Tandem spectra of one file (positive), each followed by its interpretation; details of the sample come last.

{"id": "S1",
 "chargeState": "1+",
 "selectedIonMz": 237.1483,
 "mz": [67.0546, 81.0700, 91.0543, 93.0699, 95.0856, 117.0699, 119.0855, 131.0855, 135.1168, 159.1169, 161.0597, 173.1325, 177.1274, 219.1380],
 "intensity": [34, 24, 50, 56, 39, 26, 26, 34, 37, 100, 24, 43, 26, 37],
 "assignment": ["", "C6H9+", "C7H7+", "C7H9+", "C7H11+", "C9H9+", "C9H11+", "C10H11+", "C10H15+", "C12H15+ loss of C2H6O3", "", "C13H17+ loss of CH2O2 + H2O", "C12H17O+ loss of C2H4O2", "C14H19O2+ loss of H2O"]}
-> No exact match. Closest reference: 8-[3-oxo-2-[(E)-pent-2-enyl]cyclopenten-1-yl]octanoic acid, CCC=CCC1=C(CCCCCCCC(=O)O)CCC1=O ([M+H]+ 293.2111), shifted by -56.0626 (-C4H8). Ion C14H21O3+, neutral C14H20O3. Treat the relationship as a lead only. Retention 2.7 min.

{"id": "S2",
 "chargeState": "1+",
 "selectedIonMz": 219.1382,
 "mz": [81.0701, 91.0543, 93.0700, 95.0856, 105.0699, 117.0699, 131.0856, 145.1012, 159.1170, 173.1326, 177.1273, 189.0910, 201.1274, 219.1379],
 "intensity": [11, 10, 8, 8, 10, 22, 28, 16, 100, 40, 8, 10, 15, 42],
 "assignment": ["C6H9+", "C7H7+", "C7H9+", "C7H11+", "C8H9+", "C9H9+", "C10H11+ loss of C4H8O2", "C11H13+ loss of C3H6O2", "C12H15+ loss of C2H4O2", "C13H17+ loss of CH2O2", "C12H17O+ loss of C2H2O", "C12H13O2+ loss of C2H6", "C14H17O+ loss of H2O", "C14H19O2+ precursor"]}
-> Composition C14H19O2+; not identified further. Estimated probability 1.00. Retention 2.7 min.

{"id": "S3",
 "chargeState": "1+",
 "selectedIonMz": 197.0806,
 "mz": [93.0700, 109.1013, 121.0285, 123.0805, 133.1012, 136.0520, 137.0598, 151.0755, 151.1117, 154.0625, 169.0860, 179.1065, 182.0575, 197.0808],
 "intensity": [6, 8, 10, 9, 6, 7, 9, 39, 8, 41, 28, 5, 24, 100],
 "assignment": ["C7H9+", "C8H13+ loss of C2O4", "C7H5O2+ loss of C3H8O2", "C8H11O+ loss of C2H2O3", "", "C8H8O2+•", "C8H9O2+ loss of C2H4O2", "C9H11O2+ loss of CH2O2", "", "C8H10O3+•", "C9H13O3+ loss of CO", "", "C9H10O4+•", "C10H13O4+ precursor"]}
-> Composition C10H13O4+; not identified further. Estimated probability 1.00. Retention 2.8 min.

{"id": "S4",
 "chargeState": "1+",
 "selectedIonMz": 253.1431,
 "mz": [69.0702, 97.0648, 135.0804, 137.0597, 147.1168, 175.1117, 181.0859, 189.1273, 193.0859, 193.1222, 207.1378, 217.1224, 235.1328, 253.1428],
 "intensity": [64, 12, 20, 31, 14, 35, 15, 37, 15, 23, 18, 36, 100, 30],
 "assignment": ["C5H9+", "C6H9O+", "C9H11O+", "C8H9O2+", "C11H15+", "C12H15O+ loss of C2H6O3", "C10H13O3+ loss of C4H8O", "C13H17O+ loss of CH2O2 + H2O", "C11H13O3+ loss of C3H8O", "C12H17O2+ loss of C2H4O2", "C13H19O2+ loss of CH2O2", "C14H17O2+ loss of 2 H2O", "C14H19O3+ loss of H2O", "C14H21O4+ precursor"]}
-> Composition C14H21O4+; not identified further. Estimated probability 1.00. Retention 2.8 min.

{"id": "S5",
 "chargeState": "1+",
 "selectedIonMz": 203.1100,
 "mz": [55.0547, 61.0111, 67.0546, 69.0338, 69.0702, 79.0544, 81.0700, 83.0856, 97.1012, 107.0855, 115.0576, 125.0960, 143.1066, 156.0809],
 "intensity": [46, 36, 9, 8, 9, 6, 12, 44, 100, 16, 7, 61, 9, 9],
 "assignment": ["C4H7+", "C2H5S+", "C5H7+", "C4H5O+", "C5H9+", "C6H7+", "C6H9+", "C6H11+", "C7H13+", "C8H11+ loss of C2H8O2S", "C6H11S+ loss of C4H8O2", "C8H13O+ loss of C2H6OS", "C8H15O2+ loss of C2H4S", ""]}
-> Composition C10H19O2S+; not identified further. Estimated probability 0.98. Retention 2.8 min.

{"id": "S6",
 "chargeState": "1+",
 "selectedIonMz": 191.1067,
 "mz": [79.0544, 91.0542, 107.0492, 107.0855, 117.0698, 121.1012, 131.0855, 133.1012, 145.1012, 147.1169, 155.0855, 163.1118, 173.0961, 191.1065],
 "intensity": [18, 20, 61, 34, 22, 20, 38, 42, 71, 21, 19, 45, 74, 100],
 "assignment": ["C6H7+", "C7H7+", "C7H7O+ loss of C5H8O", "C8H11+ loss of C4H4O2", "C9H9+ loss of C3H6O2", "C9H13+ loss of C3H2O2", "C10H11+ loss of C2H4O2", "C10H13+ loss of C2H2O2", "C11H13+ loss of CH2O2", "C11H15+ loss of CO2", "C12H11+ loss of 2 H2O", "C11H15O+ loss of CO", "C12H13O+ loss of H2O", "C12H15O2+ precursor"]}
-> Composition C12H15O2+; not identified further. Estimated probability 1.00. Retention 2.8 min.

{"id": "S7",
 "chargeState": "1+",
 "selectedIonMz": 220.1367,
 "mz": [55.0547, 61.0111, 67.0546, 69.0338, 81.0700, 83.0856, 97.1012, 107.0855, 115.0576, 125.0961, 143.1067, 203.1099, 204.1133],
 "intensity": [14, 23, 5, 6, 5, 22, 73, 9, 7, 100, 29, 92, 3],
 "assignment": ["C4H7+", "C2H5S+", "C5H7+", "C4H5O+", "C6H9+", "C6H11+", "C7H13+", "C8H11+", "C6H11S+", "C8H13O+ loss of C2H9NOS", "C8H15O2+ loss of C2H7NS", "C10H19O2S+ loss of NH3", ""]}
-> Composition C10H22NO2S+; not identified further. Estimated probability 0.96. Retention 2.8 min.

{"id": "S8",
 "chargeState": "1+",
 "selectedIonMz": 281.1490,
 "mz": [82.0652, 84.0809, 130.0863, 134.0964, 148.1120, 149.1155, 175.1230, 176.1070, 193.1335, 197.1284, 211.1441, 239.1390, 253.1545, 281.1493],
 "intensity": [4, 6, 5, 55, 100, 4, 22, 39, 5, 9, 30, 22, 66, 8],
 "assignment": ["", "C5H10N+", "C6H12NO2+", "C9H12N+", "C10H14N+", "", "C11H15N2+", "C11H14NO+", "C11H17N2O+ loss of C3H4O3", "C10H17N2O2+ loss of C4H4O2", "C11H19N2O2+ loss of C3H2O2", "C12H19N2O3+ loss of C2H2O", "C13H21N2O3+ loss of CO", "C14H21N2O4+ precursor"]}
-> Likely formula C14H20N2O4 ([M+H]+, ion C14H21N2O4+). Estimated probability 0.82. Retention 2.8 min.
Ranked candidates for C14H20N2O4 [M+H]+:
CC(=O)NC(CCCCn1c(C)ccc1C=O)C(=O)O (in silico) 17%
other 83%

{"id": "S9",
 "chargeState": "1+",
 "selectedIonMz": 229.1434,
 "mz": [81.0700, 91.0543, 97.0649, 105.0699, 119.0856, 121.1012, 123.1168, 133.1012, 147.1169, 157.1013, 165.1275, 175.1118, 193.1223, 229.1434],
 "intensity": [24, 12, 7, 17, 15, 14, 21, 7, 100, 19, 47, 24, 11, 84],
 "assignment": ["C6H9+", "C7H7+", "C6H9O+", "C8H9+", "C9H11+", "C9H13+", "C9H15+", "C10H13+ loss of C2H8O4", "C11H15+ loss of CH6O4", "C12H13+ loss of H8O4", "C11H17O+ loss of CH2O2 + H2O", "C12H15O+ loss of 3 H2O", "C12H17O2+ loss of 2 H2O", "C12H21O4+ precursor"]}
-> [M+H]+ of FA 12:2;O2, C12H20O4; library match, given at the level the spectrum supports. Retention 2.8 min.

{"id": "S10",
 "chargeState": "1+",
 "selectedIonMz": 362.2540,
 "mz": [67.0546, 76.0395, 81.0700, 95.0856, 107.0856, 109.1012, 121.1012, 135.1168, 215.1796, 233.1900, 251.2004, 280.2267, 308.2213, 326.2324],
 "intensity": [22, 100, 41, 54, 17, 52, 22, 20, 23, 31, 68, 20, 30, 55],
 "assignment": ["C5H7+", "C2H6NO2+", "C6H9+", "C7H11+", "C8H11+", "C8H13+", "C9H13+", "C10H15+", "C16H23+", "C16H25O+", "C16H27O2+", "C17H30NO2+ loss of CH6O4", "C18H30NO3+ loss of 3 H2O", "C18H32NO4+ loss of 2 H2O"]}
-> Likely formula C18H35NO6 ([M+H]+, ion C18H36NO6+). Estimated probability 0.99. Retention 2.8 min.
Ranked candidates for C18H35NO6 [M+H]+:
O=C(O)CNC(=O)CCCCCCCC(O)C(O)CCCCCCO (in silico) 16%
other 84%

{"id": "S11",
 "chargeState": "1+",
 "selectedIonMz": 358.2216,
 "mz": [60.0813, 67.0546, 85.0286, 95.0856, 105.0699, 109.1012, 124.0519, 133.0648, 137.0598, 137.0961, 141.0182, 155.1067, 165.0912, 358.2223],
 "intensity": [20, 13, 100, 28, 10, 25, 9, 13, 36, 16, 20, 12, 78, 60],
 "assignment": ["C3H10N+", "C5H7+", "C4H5O2+", "C7H11+", "C8H9+", "C8H13+", "", "C9H9O+", "C8H9O2+", "C9H13O+", "C6H5O4+", "C9H15O2+", "C10H13O2+", "C18H32NO6+ precursor"]}
-> Fragments are those of a acylcarnitine. Mass fits CAR 11:2;O2, C18H31NO6, as [M+H]+. Only the carbons, unsaturation and extra oxygens of the chain are known. Retention 2.9 min.

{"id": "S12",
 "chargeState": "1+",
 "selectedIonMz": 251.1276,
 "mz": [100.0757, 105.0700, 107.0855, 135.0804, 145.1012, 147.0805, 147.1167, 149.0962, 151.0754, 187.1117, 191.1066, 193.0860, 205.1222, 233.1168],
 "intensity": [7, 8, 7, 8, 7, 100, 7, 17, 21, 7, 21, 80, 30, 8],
 "assignment": ["", "C8H9+", "C8H11+", "C9H11O+", "C11H13+", "C10H11O+", "C11H15+", "C10H13O+", "C9H11O2+", "C13H15O+ loss of CH2O2 + H2O", "C12H15O2+ loss of C2H4O2", "C11H13O3+ loss of C3H6O", "C13H17O2+ loss of CH2O2", "C14H17O3+ loss of H2O"]}
-> Likely formula C14H18O4 ([M+H]+, ion C14H19O4+). Estimated probability 0.92. Retention 2.9 min.

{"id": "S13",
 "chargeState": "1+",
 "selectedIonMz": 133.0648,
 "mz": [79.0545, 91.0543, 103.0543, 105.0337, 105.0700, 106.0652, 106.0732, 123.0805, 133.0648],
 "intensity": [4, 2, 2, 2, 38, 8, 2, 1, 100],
 "assignment": ["C6H7+ loss of C3H2O", "C7H7+ loss of C2H2O", "C8H7+ loss of CH2O", "C7H5O+ loss of C2H4", "C8H9+ loss of CO", "", "", "", "C9H9O+ precursor"]}
-> Composition C9H9O+; not identified further. May be an in-source fragment. Estimated probability 1.00. Retention 2.9 min.

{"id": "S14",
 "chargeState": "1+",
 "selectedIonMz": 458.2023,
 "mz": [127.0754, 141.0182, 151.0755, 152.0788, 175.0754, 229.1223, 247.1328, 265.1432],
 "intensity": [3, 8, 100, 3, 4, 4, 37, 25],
 "assignment": ["", "C6H5O4+", "C9H11O2+", "", "C11H11O2+", "", "C15H19O3+", "C15H21O4+"]}
-> Likely formula C21H28O10 ([M+NH4]+, ion C21H32NO10+). Estimated probability 1.00. Retention 2.9 min.
Ranked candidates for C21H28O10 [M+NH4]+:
gamma-CEHC glucuronide, Cc1c(OC2OC(C(=O)O)C(O)C(O)C2O)cc2c(c1C)OC(C)(CCC(=O)O)CC2 45%
other 55%

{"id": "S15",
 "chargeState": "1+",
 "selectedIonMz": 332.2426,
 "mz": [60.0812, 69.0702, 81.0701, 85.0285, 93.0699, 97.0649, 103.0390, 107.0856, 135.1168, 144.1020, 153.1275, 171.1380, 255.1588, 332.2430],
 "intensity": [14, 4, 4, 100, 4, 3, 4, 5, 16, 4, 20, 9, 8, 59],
 "assignment": ["C3H10N+", "", "C6H9+", "C4H5O2+", "", "", "", "C8H11+", "C10H15+", "", "C10H17O+", "C10H19O2+", "C14H23O4+ loss of C3H11NO", "C17H34NO5+ precursor"]}
-> CAR 10:0;O, C17H33NO5, [M+H]+; acylcarnitine by its class-specific fragments. Retention 2.9 min.

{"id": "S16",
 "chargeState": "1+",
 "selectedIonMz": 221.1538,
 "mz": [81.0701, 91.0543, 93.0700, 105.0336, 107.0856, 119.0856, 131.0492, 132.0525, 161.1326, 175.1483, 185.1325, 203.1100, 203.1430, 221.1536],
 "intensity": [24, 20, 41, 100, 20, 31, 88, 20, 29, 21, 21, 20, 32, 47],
 "assignment": ["C6H9+", "C7H7+", "C7H9+", "C7H5O+", "C8H11+", "C9H11+", "", "", "C12H17+ loss of C2H4O2", "C13H19+ loss of CH2O2", "C14H17+ loss of 2 H2O", "", "C14H19O+ loss of H2O", "C14H21O2+ precursor"]}
-> Composition C14H21O2+; not identified further. Estimated probability 1.00. Retention 2.9 min.

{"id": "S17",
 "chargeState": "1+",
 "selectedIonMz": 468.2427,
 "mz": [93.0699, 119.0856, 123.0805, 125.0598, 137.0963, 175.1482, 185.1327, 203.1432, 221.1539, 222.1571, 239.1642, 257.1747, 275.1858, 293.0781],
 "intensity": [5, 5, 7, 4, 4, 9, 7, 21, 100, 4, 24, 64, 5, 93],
 "assignment": ["C7H9+", "C9H11+", "C8H11O+", "", "C9H13O+", "C13H19+", "C14H17+", "C14H19O+", "C14H21O2+", "", "C14H23O3+", "C14H25O4+", "C14H27O5+", ""]}
-> Likely formula C20H34O11 ([M+NH4]+, ion C20H38NO11+). Likely class: Fatty Acyls. Estimated probability 0.94. Retention 2.9 min.

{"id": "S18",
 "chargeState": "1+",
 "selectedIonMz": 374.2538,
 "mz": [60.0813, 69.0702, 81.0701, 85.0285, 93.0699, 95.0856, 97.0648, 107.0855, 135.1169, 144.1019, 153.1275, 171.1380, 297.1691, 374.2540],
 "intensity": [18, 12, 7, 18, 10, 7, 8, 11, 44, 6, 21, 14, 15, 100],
 "assignment": ["C3H10N+", "C5H9+", "C6H9+", "C4H5O2+", "C7H9+", "C7H11+", "C6H9O+", "C8H11+", "C10H15+", "C7H14NO2+", "C10H17O+", "C10H19O2+", "C16H25O5+ loss of C3H11NO", "C19H36NO6+ precursor"]}
-> Lipid: CAR 12:1;O2 (C19H35NO6, [M+H]+). Retention 2.9 min.

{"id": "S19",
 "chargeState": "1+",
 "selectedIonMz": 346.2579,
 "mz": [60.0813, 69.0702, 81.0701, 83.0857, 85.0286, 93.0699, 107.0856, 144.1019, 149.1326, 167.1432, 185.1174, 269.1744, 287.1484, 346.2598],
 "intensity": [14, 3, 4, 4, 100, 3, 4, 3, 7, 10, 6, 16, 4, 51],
 "assignment": ["C3H10N+", "", "", "C6H11+", "C4H5O2+", "", "", "", "C11H17+", "C11H19O+", "C10H17O3+", "C15H25O4+ loss of C3H11NO", "", "C18H36NO5+ precursor"]}
-> Level 3: CAR 11:0;O | C18H35NO5 | [M+H]+. Retention 3.0 min.

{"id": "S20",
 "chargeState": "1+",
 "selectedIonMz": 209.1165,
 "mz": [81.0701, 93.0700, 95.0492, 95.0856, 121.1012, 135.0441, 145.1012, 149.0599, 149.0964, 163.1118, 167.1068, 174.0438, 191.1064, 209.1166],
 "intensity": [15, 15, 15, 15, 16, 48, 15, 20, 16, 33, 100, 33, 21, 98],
 "assignment": ["C6H9+", "C7H9+", "C6H7O+", "C7H11+", "C9H13+ loss of C3H4O3", "C8H7O2+ loss of C4H10O", "C11H13+ loss of CH2O2 + H2O", "C9H9O2+ loss of C3H8O", "C10H13O+ loss of C2H4O2", "C11H15O+ loss of CH2O2", "C10H15O2+ loss of C2H2O", "", "C12H15O2+ loss of H2O", "C12H17O3+ precursor"]}
-> Composition C12H17O3+; not identified further. Estimated probability 0.99. Retention 3.0 min.

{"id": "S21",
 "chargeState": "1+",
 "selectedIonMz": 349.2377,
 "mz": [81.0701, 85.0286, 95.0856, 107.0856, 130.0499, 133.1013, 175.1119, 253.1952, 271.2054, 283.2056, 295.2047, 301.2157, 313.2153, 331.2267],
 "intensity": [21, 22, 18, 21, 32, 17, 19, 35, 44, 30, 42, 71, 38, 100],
 "assignment": ["C6H9+", "C4H5O2+", "C7H11+", "C8H11+", "", "C10H13+", "C12H15O+", "C19H25+ loss of C2H8O4", "C19H27O+ loss of C2H6O3", "C20H27O+ loss of CH6O3", "C21H27O+ loss of 3 H2O", "C20H29O2+ loss of CH4O2", "C21H29O2+ loss of 2 H2O", "C21H31O3+ loss of H2O"]}
-> Composition C21H33O4+; not identified further. Estimated probability 1.00. Retention 3.0 min.

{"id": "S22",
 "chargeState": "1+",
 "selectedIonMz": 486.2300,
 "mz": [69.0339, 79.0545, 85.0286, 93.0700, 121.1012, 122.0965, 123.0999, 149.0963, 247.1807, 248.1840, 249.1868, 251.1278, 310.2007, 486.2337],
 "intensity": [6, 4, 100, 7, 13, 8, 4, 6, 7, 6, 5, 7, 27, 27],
 "assignment": ["C4H5O+", "C6H7+", "C4H5O2+", "C7H9+", "C9H13+", "C8H12N+", "", "C10H13O+", "", "", "", "C14H19O4+", "C17H28NO4+", "C23H36NO10+ precursor"]}
-> Likely formula C23H35NO10 ([M+H]+, ion C23H36NO10+). Estimated probability 0.92. Retention 3.0 min.

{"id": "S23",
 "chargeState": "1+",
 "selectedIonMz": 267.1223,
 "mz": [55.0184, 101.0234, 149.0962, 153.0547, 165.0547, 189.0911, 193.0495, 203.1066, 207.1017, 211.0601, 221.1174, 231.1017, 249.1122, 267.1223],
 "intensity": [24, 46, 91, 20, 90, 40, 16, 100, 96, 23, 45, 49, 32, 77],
 "assignment": ["C3H3O+", "C4H5O3+", "C10H13O+", "C8H9O3+", "C9H9O3+", "C12H13O2+ loss of C2H6O3", "C10H9O4+ loss of C4H10O", "C13H15O2+ loss of CH2O2 + H2O", "C12H15O3+ loss of C2H4O2", "C10H11O5+ loss of C4H8", "C13H17O3+ loss of CH2O2", "C14H15O3+ loss of 2 H2O", "C14H17O4+ loss of H2O", "C14H19O5+ precursor"]}
-> Ion formula probably C14H19O5+. Estimated probability 0.79. Retention 3.0 min.

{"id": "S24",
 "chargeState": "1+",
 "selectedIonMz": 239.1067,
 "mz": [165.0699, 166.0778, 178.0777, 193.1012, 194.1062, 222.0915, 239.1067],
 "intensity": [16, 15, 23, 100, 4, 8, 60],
 "assignment": ["C13H9+ loss of C3H6O2", "C13H10+•", "C14H10+•", "C15H13+ loss of CH2O2", "", "", "C16H15O2+ precursor"]}
-> Composition C16H15O2+; not identified further. Estimated probability 1.00. Retention 3.0 min.

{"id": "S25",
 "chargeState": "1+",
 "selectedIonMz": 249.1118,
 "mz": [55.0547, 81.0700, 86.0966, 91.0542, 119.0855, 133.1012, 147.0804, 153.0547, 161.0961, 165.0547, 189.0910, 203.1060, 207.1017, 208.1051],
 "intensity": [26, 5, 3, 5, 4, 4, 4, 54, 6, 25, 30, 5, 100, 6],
 "assignment": ["C4H7+", "C6H9+", "", "C7H7+", "", "", "", "C8H9O3+ loss of C6H8O", "C11H13O+ loss of C3H4O3", "C9H9O3+ loss of C5H8O", "C12H13O2+ loss of C2H4O2", "C13H15O2+ loss of CH2O2", "C12H15O3+ loss of C2H2O", ""]}
-> Composition C14H17O4+; not identified further. Estimated probability 1.00. Retention 3.1 min.

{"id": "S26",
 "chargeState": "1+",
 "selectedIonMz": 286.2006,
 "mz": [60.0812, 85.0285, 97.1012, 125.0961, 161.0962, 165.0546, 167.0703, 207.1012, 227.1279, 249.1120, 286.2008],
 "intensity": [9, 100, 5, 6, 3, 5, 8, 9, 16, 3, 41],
 "assignment": ["C3H10N+", "C4H5O2+", "C7H13+", "C8H13O+", "", "", "", "", "C12H19O4+ loss of C3H9N", "", "C15H28NO4+ precursor"]}
-> Level 3: CAR 8:1 | C15H27NO4 | [M+H]+. Retention 3.1 min.

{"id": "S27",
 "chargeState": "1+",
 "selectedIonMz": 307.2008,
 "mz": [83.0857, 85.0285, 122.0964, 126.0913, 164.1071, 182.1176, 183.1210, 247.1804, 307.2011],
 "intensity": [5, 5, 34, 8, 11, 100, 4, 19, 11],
 "assignment": ["C6H11+", "C4H5O2+", "C8H12N+", "C7H12NO+", "C10H14NO+", "C10H16NO2+", "", "C15H23N2O+ loss of C2H4O2", "C17H27N2O3+ precursor"]}
-> Ion formula probably C17H27N2O3+. Estimated probability 0.51. Retention 3.1 min.

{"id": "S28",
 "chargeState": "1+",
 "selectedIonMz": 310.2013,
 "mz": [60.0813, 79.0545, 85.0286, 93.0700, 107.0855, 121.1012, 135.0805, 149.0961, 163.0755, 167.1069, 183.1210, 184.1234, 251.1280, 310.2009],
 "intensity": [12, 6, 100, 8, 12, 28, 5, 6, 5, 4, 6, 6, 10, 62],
 "assignment": ["C3H10N+", "C6H7+", "C4H5O2+", "C7H9+", "C8H11+", "C9H13+", "C9H11O+", "C10H13O+", "C10H11O2+", "C10H15O2+", "", "", "C14H19O4+ loss of C3H9N", "C17H28NO4+ precursor"]}
-> CAR 10:3, C17H27NO4, [M+H]+; acylcarnitine by its class-specific fragments. Retention 3.1 min.

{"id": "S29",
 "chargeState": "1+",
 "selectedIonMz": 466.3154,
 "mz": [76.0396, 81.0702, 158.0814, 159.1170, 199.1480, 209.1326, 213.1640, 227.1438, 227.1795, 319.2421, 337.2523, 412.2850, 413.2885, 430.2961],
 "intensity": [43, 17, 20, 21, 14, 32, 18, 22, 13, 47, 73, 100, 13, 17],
 "assignment": ["C2H6NO2+", "C6H9+", "C7H12NO3+ (piece *C(C)CCC(=O)NCC(=O)O)", "C12H15+", "C15H19+", "C16H17+", "C16H21+", "C16H19O+", "C17H23+", "C24H31+", "C24H33O+", "C26H38NO3+ loss of 3 H2O", "", "C26H40NO4+ loss of 2 H2O"]}
-> Putatively glycocholic acid (C26H43NO6, [M+H]+): CC(CCC(=O)NCC(=O)O)C1CCC2C3C(O)CC4CC(O)CCC4(C)C3CC(O)C12C. Retention 3.1 min.

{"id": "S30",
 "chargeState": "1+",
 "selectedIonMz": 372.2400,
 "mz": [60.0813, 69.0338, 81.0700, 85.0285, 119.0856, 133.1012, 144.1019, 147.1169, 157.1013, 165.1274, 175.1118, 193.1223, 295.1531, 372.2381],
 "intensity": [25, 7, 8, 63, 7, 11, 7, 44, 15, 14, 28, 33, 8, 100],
 "assignment": ["C3H10N+", "C4H5O+", "C6H9+", "C4H5O2+", "C9H11+", "C10H13+", "C7H14NO2+", "C11H15+", "C12H13+", "C11H17O+", "C12H15O+", "C12H17O2+", "C16H23O5+ loss of C3H11NO", "C19H34NO6+ precursor"]}
-> [M+H]+ of CAR 12:2;O2, C19H33NO6 (rule-based lipid annotation). Retention 3.1 min.

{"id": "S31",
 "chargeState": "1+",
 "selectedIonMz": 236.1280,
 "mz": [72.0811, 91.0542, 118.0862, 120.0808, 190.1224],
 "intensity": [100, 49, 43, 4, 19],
 "assignment": ["C4H10N+ valine immonium", "C7H7+ benzyl/tropylium", "C5H12NO2+ (piece *NC(C(=O)O)C(C)C)", "", "C12H16NO+ loss of CH2O2"]}
-> [M+H]+ of C13H17NO3; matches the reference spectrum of CC(C)C(NC(=O)Cc1ccccc1)C(=O)O. Isomers are not excluded. Retention 3.1 min.

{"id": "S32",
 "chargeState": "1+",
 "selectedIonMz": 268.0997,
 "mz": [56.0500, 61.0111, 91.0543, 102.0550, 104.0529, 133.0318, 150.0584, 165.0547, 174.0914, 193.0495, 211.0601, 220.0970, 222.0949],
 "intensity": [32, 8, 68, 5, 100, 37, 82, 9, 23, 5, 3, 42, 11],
 "assignment": ["C3H6N+", "C2H5S+", "C7H7+ benzyl/tropylium", "C4H8NO2+", "C4H10NS+", "C5H9O2S+ (piece *C(CCSC)C(=O)O)", "C5H12NO2S+ (piece *NC(CCSC)C(=O)O)", "", "C11H12NO+ loss of C2H6O2S", "", "", "C12H14NO3+ loss of CH4S", "C12H16NOS+ loss of CH2O2"]}
-> C13H17NO3S, [M+H]+, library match (level 2). SMILES CSCCC(NC(=O)Cc1ccccc1)C(=O)O. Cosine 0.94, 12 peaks. Retention 3.1 min.

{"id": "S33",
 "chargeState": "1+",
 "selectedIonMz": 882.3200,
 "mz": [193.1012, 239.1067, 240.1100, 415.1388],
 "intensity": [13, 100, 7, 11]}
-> No confident match or formula. Retention 3.1 min.

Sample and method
Organism: Homo sapiens
MS platform: Q Exactive
Study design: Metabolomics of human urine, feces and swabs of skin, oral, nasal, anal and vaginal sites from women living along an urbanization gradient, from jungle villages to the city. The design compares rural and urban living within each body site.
Run details: extract: methanol; method: C18 positive ESI, Q Exactive; material: urine; clinical group: healthy
Title: Amerindians UrbanizationGradient
